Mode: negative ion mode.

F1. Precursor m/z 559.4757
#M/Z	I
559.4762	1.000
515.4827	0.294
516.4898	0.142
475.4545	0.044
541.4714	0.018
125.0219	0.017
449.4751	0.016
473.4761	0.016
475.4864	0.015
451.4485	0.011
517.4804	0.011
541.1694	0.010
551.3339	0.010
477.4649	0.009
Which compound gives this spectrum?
Ion C36H63O4-, likely [M-H]- of C36H64O4; structure open. Retention time: 366 s. CE 20.
Assigned peaks: 473.4761 C33H61O-; 475.4545 C32H59O2-; 475.4864 C33H63O-; 515.4827 C35H63O2-; 559.4762 precursor

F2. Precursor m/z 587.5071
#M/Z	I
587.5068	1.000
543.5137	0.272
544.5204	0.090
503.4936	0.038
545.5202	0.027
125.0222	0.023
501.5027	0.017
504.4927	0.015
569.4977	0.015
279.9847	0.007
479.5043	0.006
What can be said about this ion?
Ion C38H67O4-, likely [M-H]- of C38H68O4; structure open. Retention time: 393 s. CE 20.
Assigned peaks: 501.5027 C35H65O-; 543.5137 C37H67O2-; 569.4977 C38H65O3-; 587.5068 precursor
Possible structures for C38H68O4 [M-H]- (probability): CCCCCCCCCCCCCCCCCCCCCCCCCCCCCCCC(=O)c1c(O)cc(O)cc1O (in silico) 0.11; other 0.89

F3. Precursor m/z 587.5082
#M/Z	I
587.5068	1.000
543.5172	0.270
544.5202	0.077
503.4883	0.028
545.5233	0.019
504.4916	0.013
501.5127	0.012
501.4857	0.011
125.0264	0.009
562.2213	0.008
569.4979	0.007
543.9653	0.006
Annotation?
Ion C38H67O4-, likely [M-H]- of C38H68O4; structure open. Retention time: 395 s. CE 20.
Assigned peaks: 543.5172 C37H67O2-; 587.5068 precursor
Possible structures for C38H68O4 [M-H]- (probability): CCCCCCCCCCCCCCCCCCCCCCCCCCCCCCCC(=O)c1c(O)cc(O)cc1O (in silico) 0.11; other 0.89

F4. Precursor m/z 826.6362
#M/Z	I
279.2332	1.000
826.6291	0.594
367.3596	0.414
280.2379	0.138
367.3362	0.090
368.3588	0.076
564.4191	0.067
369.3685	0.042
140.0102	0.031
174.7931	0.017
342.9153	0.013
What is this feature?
Ion C47H89NO8P-, likely [M-H]- of C47H90NO8P; structure open. Retention time: 361 s. CE 20.
Assigned peaks: 279.2332 C18H31O2-; 367.3362 C27H43-; 367.3596 C24H47O2-; 564.4191 C33H59NO4P-; 826.6291 precursor

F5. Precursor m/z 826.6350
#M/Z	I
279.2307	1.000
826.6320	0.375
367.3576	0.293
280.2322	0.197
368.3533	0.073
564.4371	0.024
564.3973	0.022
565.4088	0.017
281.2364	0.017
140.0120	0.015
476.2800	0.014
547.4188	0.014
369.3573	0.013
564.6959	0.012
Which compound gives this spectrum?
Head-group and chain ions give phosphatidylethanolamine: PE 18:2_24:0, C47H90NO8P, [M-H]-. Retention time: 361 s. CE 20.
Assigned peaks: 367.3576 C24H47O2-; 368.3533 C23H46NO2-; 826.6320 precursor

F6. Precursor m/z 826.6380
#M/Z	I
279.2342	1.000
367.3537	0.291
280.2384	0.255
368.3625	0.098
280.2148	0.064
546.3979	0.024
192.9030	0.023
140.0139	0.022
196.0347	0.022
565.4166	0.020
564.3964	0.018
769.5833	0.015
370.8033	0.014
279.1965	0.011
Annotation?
Ion C47H89NO8P-, likely [M-H]- of C47H90NO8P; structure open. Retention time: 362 s. CE 20.
Assigned peaks: 279.2342 C18H31O2-; 280.2148 C13H30NO5-

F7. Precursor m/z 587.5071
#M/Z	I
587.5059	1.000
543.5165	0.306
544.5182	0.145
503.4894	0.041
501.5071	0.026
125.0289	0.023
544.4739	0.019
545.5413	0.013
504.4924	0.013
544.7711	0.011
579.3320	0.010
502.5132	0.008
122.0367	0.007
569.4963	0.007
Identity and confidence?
Ion C38H67O4-, likely [M-H]- of C38H68O4; structure open. Retention time: 393 s. CE 20.
Assigned peaks: 501.5071 C35H65O-; 543.5165 C37H67O2-; 587.5059 precursor
Possible structures for C38H68O4 [M-H]- (probability): CCCCCCCCCCCCCCCCCCCCCCCCCCCCCCCC(=O)c1c(O)cc(O)cc1O (in silico) 0.11; other 0.89

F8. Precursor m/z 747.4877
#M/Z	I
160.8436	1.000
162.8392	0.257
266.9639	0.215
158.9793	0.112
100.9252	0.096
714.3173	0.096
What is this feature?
No annotation. Retention time: 394 s. CE 20.

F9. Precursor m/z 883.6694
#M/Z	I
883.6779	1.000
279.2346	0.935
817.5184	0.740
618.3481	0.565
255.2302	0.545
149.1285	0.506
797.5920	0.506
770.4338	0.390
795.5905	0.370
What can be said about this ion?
Unknown. Retention time: 358 s. CE 20.

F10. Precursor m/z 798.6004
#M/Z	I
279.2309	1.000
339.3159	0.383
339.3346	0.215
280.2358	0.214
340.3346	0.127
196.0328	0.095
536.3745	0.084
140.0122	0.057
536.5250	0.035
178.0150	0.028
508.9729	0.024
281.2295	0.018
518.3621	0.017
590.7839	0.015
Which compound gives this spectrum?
Ion C45H85NO8P-, likely [M-H]- of C45H86NO8P; structure open. Retention time: 334 s. CE 20.
Assigned peaks: 140.0122 C2H7NO4P-; 279.2309 C18H31O2-; 536.3745 C27H55NO7P-

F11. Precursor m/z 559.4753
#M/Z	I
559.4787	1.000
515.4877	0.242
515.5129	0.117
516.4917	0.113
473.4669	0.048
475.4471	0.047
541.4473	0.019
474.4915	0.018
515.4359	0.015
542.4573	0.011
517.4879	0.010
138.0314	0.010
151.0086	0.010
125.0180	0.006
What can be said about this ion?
Not annotated. Retention time: 367 s. CE 20.

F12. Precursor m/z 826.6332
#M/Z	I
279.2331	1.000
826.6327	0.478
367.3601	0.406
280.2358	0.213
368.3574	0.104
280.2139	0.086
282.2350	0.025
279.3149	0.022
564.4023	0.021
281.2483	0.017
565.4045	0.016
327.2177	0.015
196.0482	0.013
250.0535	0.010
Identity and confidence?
Ion C47H89NO8P-, likely [M-H]- of C47H90NO8P; structure open. Likely class: Glycerophospholipids. Retention time: 363 s. CE 20.
Assigned peaks: 279.2331 C18H31O2-; 280.2139 C13H30NO5-; 367.3601 C24H47O2-; 826.6327 precursor

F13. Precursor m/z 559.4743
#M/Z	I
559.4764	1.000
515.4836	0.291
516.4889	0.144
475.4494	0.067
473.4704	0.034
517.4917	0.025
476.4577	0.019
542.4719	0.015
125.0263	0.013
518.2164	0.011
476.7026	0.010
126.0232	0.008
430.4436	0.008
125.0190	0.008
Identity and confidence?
Ion C36H63O4-, likely [M-H]- of C36H64O4; structure open. Retention time: 364 s. CE 20.
Assigned peaks: 473.4704 C33H61O-; 475.4494 C32H59O2-; 515.4836 C35H63O2-; 559.4764 precursor

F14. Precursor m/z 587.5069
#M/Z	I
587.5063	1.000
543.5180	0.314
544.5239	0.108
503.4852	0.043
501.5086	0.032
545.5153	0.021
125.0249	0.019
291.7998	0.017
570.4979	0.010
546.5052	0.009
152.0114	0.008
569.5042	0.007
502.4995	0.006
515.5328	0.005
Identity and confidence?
Ion C38H67O4-, likely [M-H]- of C38H68O4; structure open. Retention time: 395 s. CE 20.
Assigned peaks: 125.0249 C6H5O3-; 503.4852 C34H63O2-; 543.5180 C37H67O2-; 587.5063 precursor
Possible structures for C38H68O4 [M-H]- (probability): CCCCCCCCCCCCCCCCCCCCCCCCCCCCCCCC(=O)c1c(O)cc(O)cc1O (in silico) 0.11; other 0.89

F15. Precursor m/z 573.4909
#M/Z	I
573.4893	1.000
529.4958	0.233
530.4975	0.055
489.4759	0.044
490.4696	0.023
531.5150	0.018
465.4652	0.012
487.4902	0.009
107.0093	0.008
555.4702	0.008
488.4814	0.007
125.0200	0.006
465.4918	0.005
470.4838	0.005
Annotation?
Ion C37H65O4-, likely [M-H]- of C37H66O4; structure open. Retention time: 379 s. CE 20.
Assigned peaks: 465.4652 C31H61O2-; 529.4958 C36H65O2-; 573.4893 precursor
Possible structures for C37H66O4 [M-H]- (probability): CCCCCCCCCCCCCCCCCCCCCCCCCCCCCCC(=O)c1c(O)cc(O)cc1O (in silico) 0.15; other 0.85

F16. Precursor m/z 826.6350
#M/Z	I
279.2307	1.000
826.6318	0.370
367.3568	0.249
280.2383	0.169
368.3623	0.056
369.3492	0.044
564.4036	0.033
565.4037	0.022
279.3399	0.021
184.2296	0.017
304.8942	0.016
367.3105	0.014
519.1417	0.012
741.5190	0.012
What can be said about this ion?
PE 18:2_24:0, C47H90NO8P, [M-H]- (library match). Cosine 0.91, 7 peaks. Retention time: 360 s. CE 20.
Assigned peaks: 367.3568 C24H47O2-; 565.4037 C33H58O5P-; 826.6318 precursor

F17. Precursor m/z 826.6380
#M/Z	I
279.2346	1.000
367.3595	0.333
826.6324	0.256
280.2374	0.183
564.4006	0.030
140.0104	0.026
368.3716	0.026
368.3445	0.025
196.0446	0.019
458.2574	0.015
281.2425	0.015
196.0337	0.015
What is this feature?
phosphatidylethanolamine; PE 18:2_24:0; C47H90NO8P; [M-H]-. Retention time: 361 s. CE 20.
Assigned peaks: 279.2346 C18H31O2-; 367.3595 C24H47O2-; 826.6324 precursor

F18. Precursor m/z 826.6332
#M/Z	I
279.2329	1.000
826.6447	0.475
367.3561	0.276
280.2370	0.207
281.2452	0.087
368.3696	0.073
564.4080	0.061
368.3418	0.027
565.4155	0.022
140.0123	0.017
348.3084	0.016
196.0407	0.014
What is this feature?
[M-H]- of PE 18:2_24:0, C47H90NO8P (rule-based lipid annotation). Retention time: 363 s. CE 20.
Assigned peaks: 279.2329 C18H31O2-; 367.3561 C24H47O2-

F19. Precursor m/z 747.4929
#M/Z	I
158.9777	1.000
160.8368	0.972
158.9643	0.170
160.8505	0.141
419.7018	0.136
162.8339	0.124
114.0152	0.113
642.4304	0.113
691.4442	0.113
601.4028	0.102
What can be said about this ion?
Unassigned. Retention time: 394 s. CE 20.

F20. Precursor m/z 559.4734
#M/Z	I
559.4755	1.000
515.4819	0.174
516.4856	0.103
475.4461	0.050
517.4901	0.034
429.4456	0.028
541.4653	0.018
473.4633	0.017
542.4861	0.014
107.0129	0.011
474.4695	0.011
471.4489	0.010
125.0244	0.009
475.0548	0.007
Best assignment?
Ion C36H63O4-, likely [M-H]- of C36H64O4; structure open. Likely class: Organooxygen compounds. Retention time: 368 s. CE 20.
Assigned peaks: 125.0244 C6H5O3-; 429.4456 C31H57-; 515.4819 C35H63O2-; 541.4653 C36H61O3-; 559.4755 precursor

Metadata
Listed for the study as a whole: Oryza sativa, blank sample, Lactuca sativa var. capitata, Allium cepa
Acquired on: Waters Xevo G2 Q-Tof
This injection: tissue: bulb; organism: Allium cepa
Project: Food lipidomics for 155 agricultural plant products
